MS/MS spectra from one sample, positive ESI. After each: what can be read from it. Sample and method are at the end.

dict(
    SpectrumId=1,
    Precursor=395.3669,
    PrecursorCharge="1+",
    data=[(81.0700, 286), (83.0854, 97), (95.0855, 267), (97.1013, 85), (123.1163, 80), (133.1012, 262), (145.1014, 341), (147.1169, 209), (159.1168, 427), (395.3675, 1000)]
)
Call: The ion is C29H47+. Class: Steroids and steroid derivatives. Retention time: 547 s.
Assigned peaks: m/z 395.3675 C29H47+ (precursor); m/z 159.1168 C12H15+; m/z 147.1169 C11H15+; m/z 145.1014 C11H13+; m/z 133.1012 C10H13+; m/z 123.1163 C9H15+; m/z 97.1013 C7H13+; m/z 95.0855 C7H11+; m/z 83.0854 C6H11+; m/z 81.0700 C6H9+

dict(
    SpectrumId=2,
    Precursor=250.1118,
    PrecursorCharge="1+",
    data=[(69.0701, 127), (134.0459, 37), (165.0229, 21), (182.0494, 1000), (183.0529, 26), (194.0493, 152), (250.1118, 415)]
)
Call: The ion is C11H16N5S+. Retention time: 253 s.
Assigned peaks: m/z 250.1118 C11H16N5S+ (precursor); m/z 194.0493 C7H8N5S+ (loss of C4H8); m/z 182.0494 C6H8N5S+ (loss of C5H8); m/z 69.0701 C5H9+

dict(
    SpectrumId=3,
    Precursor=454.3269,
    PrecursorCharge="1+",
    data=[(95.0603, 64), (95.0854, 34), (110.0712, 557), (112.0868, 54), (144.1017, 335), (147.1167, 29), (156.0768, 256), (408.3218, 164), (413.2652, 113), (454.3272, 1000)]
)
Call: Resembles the [M+H]+ spectrum of a known compound (CC(CCC(=O)O)C1CCC2C3C(O)CC4CC(NC(Cc5cnc[nH]5)C(=O)O)CCC4(C)C3CCC12C, m/z 530.3588); the precursor differs by -C6H4. Formula C24H43N3O5, [M+H]+. Treat the relationship as a lead only. Retention time: 258 s.
Assigned peaks: m/z 454.3272 C24H44N3O5+ (precursor); m/z 408.3218 C23H42N3O3+ (loss of CH2O2); m/z 156.0768 C6H10N3O2+; m/z 147.1167 C11H15+; m/z 112.0868 C5H10N3+; m/z 110.0712 C5H8N3+; m/z 95.0854 C7H11+; m/z 95.0603 C5H7N2+

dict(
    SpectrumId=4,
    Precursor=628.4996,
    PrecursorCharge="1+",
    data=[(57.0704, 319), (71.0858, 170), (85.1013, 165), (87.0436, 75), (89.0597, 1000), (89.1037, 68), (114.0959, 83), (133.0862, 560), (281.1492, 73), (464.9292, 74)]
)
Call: Likely formula C32H66O10 ([M+NH4]+, ion C32H70NO10+). Class: Organooxygen compounds. Retention time: 470 s.
Ranked candidates for C32H66O10 [M+NH4]+: CCCCCCCCCCCCCCOCCOCCOCCOCCOCCOCCOCCOCCOCCO, p=0.50; something else, p=0.50
Assigned peaks: m/z 133.0862 C6H13O3+; m/z 89.0597 C4H9O2+; m/z 87.0436 C4H7O2+; m/z 85.1013 C6H13+; m/z 71.0858 C5H11+; m/z 57.0704 C4H9+

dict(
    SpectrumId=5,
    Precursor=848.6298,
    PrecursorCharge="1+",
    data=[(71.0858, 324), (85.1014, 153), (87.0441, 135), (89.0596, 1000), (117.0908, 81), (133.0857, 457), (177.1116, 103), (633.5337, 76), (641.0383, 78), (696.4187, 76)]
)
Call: Likely formula C42H86O15 ([M+NH4]+, ion C42H90NO15+). Class: Organooxygen compounds. Retention time: 462 s.
Ranked candidates for C42H86O15 [M+NH4]+: CCCCCCCCCCCCCCOCCOCCOCCOCCOCCOCCOCCOCCOCCOCCOCCOCCOCCOCCO, p=0.30; something else, p=0.70
Assigned peaks: m/z 177.1116 C8H17O4+; m/z 133.0857 C6H13O3+; m/z 117.0908 C6H13O2+; m/z 89.0596 C4H9O2+; m/z 87.0441 C4H7O2+; m/z 85.1014 C6H13+; m/z 71.0858 C5H11+

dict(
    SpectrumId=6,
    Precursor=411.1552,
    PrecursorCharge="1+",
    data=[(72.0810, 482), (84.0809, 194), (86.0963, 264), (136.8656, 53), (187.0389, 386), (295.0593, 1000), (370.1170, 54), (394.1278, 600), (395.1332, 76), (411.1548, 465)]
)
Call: Formula only (level 4): ion C22H23N2O6+; adduct uncertain. Retention time: 129 s.
Assigned peaks: m/z 411.1548 C22H23N2O6+ (precursor); m/z 394.1278 C22H20NO6+ (loss of NH3); m/z 295.0593 C17H11O5+; m/z 187.0389 C11H7O3+; m/z 86.0963 C5H12N+; m/z 84.0809 C5H10N+; m/z 72.0810 C4H10N+

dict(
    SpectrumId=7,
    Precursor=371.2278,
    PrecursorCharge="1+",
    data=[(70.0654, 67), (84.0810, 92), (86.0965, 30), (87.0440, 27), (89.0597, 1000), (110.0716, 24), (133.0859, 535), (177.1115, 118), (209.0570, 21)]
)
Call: [M+H]+ of C16H34O9: Octaethylene glycol, OCCOCCOCCOCCOCCOCCOCCOCCO. Class: Organooxygen compounds. Retention time: 148 s.
Ranked candidates for C16H34O9 [M+H]+: Octaethylene glycol, OCCOCCOCCOCCOCCOCCOCCOCCO, p=0.91; something else, p=0.09
Assigned peaks: m/z 177.1115 C8H17O4+; m/z 133.0859 C6H13O3+; m/z 89.0597 C4H9O2+

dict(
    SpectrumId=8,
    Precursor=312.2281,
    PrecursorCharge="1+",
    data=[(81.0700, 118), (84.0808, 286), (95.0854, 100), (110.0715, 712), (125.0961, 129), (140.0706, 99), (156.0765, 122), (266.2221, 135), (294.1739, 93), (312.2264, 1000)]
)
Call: Ion formula probably C16H30N3O3+. Another ion of the same compound would help confirm this. Retention time: 185 s.
Assigned peaks: m/z 312.2264 C16H30N3O3+ (precursor); m/z 266.2221 C15H28N3O+ (loss of CH2O2); m/z 156.0765 C6H10N3O2+; m/z 140.0706 C7H10NO2+; m/z 125.0961 C8H13O+; m/z 110.0715 C5H8N3+; m/z 95.0854 C7H11+; m/z 84.0808 C5H10N+; m/z 81.0700 C6H9+

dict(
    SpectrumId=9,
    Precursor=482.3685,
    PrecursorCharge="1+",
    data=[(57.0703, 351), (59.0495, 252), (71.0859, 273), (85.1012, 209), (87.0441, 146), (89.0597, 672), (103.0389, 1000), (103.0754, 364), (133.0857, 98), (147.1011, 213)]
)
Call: Likely formula C24H48O8 ([M+NH4]+, ion C24H52NO8+). Retention time: 428 s.
Ranked candidates for C24H48O8 [M+NH4]+: 3,6,9,12,15,18-Hexaoxatriacontanoic acid, CCCCCCCCCCCCOCCOCCOCCOCCOCCOCC(=O)O, p=0.24; CCCCCCCCOCCOCCOCCOCCOCCOCC(=O)OC(C)(C)C, p=0.07; something else, p=0.69
Assigned peaks: m/z 147.1011 C7H15O3+; m/z 133.0857 C6H13O3+; m/z 103.0754 C5H11O2+; m/z 103.0389 C4H7O3+; m/z 89.0597 C4H9O2+; m/z 87.0441 C4H7O2+; m/z 85.1012 C6H13+; m/z 71.0859 C5H11+; m/z 59.0495 C3H7O+; m/z 57.0703 C4H9+

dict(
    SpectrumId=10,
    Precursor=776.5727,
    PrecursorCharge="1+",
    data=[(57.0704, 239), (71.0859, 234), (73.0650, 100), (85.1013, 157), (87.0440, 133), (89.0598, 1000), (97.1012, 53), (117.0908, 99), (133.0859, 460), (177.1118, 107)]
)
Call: Likely formula C38H78O14 ([M+NH4]+, ion C38H82NO14+). Class: Organooxygen compounds. Retention time: 420 s.
Ranked candidates for C38H78O14 [M+NH4]+: CCCCCCCCCCCCOCCOCCOCCOCCOCCOCCOCCOCCOCCOCCOCCOCCOCCO, p=0.47; something else, p=0.53
Assigned peaks: m/z 177.1118 C8H17O4+; m/z 133.0859 C6H13O3+; m/z 117.0908 C6H13O2+; m/z 97.1012 C7H13+; m/z 89.0598 C4H9O2+; m/z 87.0440 C4H7O2+; m/z 85.1013 C6H13+; m/z 73.0650 C4H9O+; m/z 71.0859 C5H11+; m/z 57.0704 C4H9+

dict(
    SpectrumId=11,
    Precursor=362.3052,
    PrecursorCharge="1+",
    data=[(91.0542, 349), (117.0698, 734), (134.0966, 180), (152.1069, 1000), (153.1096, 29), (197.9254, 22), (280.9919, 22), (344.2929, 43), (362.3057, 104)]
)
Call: The ion is C23H40NO2+. Class: Benzene and substituted derivatives. Retention time: 450 s.
Assigned peaks: m/z 362.3057 C23H40NO2+ (precursor); m/z 152.1069 C9H14NO+; m/z 134.0966 C9H12N+; m/z 117.0698 C9H9+; m/z 91.0542 C7H7+

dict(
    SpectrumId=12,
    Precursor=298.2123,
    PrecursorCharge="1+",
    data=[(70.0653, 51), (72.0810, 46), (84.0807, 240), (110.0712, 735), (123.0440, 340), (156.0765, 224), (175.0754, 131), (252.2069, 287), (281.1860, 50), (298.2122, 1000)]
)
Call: The ion is C15H28N3O3+. Retention time: 152 s.
Assigned peaks: m/z 298.2122 C15H28N3O3+ (precursor); m/z 281.1860 C15H25N2O3+ (loss of NH3); m/z 252.2069 C14H26N3O+ (loss of CH2O2); m/z 156.0765 C6H10N3O2+; m/z 123.0440 C7H7O2+; m/z 110.0712 C5H8N3+; m/z 84.0807 C5H10N+; m/z 72.0810 C4H10N+; m/z 70.0653 C4H8N+

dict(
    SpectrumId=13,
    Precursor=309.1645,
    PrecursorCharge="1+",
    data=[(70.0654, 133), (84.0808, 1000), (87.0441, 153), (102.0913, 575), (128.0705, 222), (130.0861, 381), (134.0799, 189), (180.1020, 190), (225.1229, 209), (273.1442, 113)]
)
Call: Likely formula C12H24N2O7 ([M+H]+, ion C12H25N2O7+). Retention time: 21 s.
Ranked candidates for C12H24N2O7 [M+H]+: fructosyl-lysine, NC(CCCCNCC(=O)C(O)C(O)C(O)CO)C(=O)O, p=0.27; NCCCCC(NCC1(O)OC(CO)C(O)C1O)C(=O)O, p=0.04; something else, p=0.69
Assigned peaks: m/z 273.1442 C12H21N2O5+ (loss of 2 H2O); m/z 225.1229 C11H17N2O3+ (loss of CH8O4); m/z 180.1020 C10H14NO2+; m/z 130.0861 C6H12NO2+; m/z 128.0705 C6H10NO2+; m/z 102.0913 C5H12NO+; m/z 87.0441 C4H7O2+; m/z 84.0808 C5H10N+; m/z 70.0654 C4H8N+

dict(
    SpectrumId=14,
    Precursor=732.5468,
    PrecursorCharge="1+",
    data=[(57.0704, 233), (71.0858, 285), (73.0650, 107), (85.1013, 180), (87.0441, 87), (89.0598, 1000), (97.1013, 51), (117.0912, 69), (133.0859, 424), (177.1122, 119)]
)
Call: Likely formula C36H74O13 ([M+NH4]+, ion C36H78NO13+). Class: Organooxygen compounds. Retention time: 421 s.
Ranked candidates for C36H74O13 [M+NH4]+: CCCCCCCCCCCCOCCOCCOCCOCCOCCOCCOCCOCCOCCOCCOCCOCCO, p=0.46; something else, p=0.54
Assigned peaks: m/z 177.1122 C8H17O4+; m/z 133.0859 C6H13O3+; m/z 117.0912 C6H13O2+; m/z 97.1013 C7H13+; m/z 89.0598 C4H9O2+; m/z 87.0441 C4H7O2+; m/z 85.1013 C6H13+; m/z 73.0650 C4H9O+; m/z 71.0858 C5H11+; m/z 57.0704 C4H9+

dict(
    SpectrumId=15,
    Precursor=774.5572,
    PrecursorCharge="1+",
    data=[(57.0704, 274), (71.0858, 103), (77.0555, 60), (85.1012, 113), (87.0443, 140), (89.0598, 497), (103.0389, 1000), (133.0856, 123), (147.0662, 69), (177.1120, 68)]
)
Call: Likely formula C38H76O14 ([M+NH4]+, ion C38H80NO14+). Retention time: 464 s.
Ranked candidates for C38H76O14 [M+NH4]+: CCCCCCCCCCCCCCOCCOCCOCCOCCOCCOCCOCCOCCOCCOCCOCCOCC(=O)O, p=0.30; CCCCCCCCCCOCCOCCOCCOCCOCCOCCOCCOCCOCCOCCOCCOCC(=O)OC(C)(C)C, p=0.05; CCCCCCCCCCCCCCOCCOCCOC(=O)COCCOCCOCCOCCOCCOCCOCCOCCOCCO (in silico), p=0.04; something else, p=0.61
Assigned peaks: m/z 177.1120 C8H17O4+; m/z 133.0856 C6H13O3+; m/z 103.0389 C4H7O3+; m/z 89.0598 C4H9O2+; m/z 87.0443 C4H7O2+; m/z 85.1012 C6H13+; m/z 71.0858 C5H11+; m/z 57.0704 C4H9+

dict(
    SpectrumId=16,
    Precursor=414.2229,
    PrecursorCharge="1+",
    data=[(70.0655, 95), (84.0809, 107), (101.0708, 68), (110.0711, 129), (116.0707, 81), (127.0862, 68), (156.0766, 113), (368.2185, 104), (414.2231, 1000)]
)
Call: Likely formula C19H31N3O7 ([M+H]+, ion C19H32N3O7+). Class: Carboxylic acids and derivatives. Retention time: 124 s.
Assigned peaks: m/z 414.2231 C19H32N3O7+ (precursor); m/z 368.2185 C18H30N3O5+ (loss of CH2O2); m/z 156.0766 C6H10N3O2+; m/z 127.0862 C6H11N2O+; m/z 116.0707 C5H10NO2+; m/z 110.0711 C5H8N3+; m/z 101.0708 C4H9N2O+; m/z 84.0809 C5H10N+; m/z 70.0655 C4H8N+

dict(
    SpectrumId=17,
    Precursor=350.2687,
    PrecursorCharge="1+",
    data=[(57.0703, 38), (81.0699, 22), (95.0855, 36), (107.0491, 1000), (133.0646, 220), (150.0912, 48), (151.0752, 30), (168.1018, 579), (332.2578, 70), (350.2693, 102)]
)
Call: Likely formula C21H35NO3 ([M+H]+, ion C21H36NO3+). Retention time: 356 s.
Ranked candidates for C21H35NO3 [M+H]+: CCCCCCCCCCCC(=O)NC(CO)Cc1ccc(O)cc1 (in silico), p=0.23; something else, p=0.77
Assigned peaks: m/z 350.2693 C21H36NO3+ (precursor); m/z 332.2578 C21H34NO2+ (loss of H2O); m/z 168.1018 C9H14NO2+; m/z 150.0912 C9H12NO+; m/z 133.0646 C9H9O+; m/z 107.0491 C7H7O+

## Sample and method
Organism or sample type: Mus musculus
MS platform: Q Exactive
Study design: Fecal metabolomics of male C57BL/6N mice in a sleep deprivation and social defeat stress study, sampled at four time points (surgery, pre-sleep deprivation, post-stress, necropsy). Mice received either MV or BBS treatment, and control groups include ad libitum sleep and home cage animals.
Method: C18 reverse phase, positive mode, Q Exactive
Extract: methanol-water (1:1)
Treatment: BBS (control)
Time: surgery
Sleep: sleep deprivation
Material: stool
Latitude and longitude as deposited: 42.06 N, 87.67 W
Strain: C57BL/6N
Dataset: ONR Primary - Stool
